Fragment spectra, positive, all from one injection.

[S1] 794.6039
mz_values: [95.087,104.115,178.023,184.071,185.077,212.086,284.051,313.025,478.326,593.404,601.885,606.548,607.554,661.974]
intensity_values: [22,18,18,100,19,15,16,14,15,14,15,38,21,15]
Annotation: Ion formula C44H86NNaO7P+; adduct and structure open. Another ion of the same compound would help confirm this. RT = 7.3 min.
Fragment ions: 606.548: C38H72NO4+; 178.023: C3H10NNaO4P+

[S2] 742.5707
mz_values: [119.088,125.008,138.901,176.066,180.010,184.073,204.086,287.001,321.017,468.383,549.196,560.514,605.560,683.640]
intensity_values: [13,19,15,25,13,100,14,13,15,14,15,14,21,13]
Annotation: Level 3: PC O-34:3 | C42H80NO7P | [M+H]+. Sum composition; the individual chains are not resolved. RT = 7.5 min.
Fragment ions: 605.560: C36H78O4P+; 560.514: C33H71NO3P+; 468.383: C24H55NO5P+

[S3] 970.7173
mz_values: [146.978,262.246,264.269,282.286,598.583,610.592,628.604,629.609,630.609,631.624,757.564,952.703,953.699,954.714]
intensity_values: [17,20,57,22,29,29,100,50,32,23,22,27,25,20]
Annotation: Likely formula C54H99NO13 ([M+H]+, ion C54H100NO13+). RT = 8.8 min.
Fragment ions: 952.703: C54H98NO12+ (H2O lost); 757.564: C39H81O13+; 629.609: C39H81O5+; 628.604: C42H78NO2+; 610.592: C42H76NO+; 264.269: C18H34N+

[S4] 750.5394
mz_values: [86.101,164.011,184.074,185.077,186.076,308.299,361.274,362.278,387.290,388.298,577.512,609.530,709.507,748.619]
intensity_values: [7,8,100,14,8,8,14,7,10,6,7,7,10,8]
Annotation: Ion formula probably C43H77NO7P+. Likely class: Glycerophospholipids. RT = 9.7 min.
Fragment ions: 387.290: C25H39O3+; 361.274: C23H37O3+; 164.011: C4H7NO4P+

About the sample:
Instrument: maXis
Study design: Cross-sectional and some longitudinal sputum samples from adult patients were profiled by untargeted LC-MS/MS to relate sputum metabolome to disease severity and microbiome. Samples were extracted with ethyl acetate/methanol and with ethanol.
Run type: blank
Method: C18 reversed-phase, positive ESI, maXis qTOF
Project: Cross Sectional CF Sputum Samples
Accession: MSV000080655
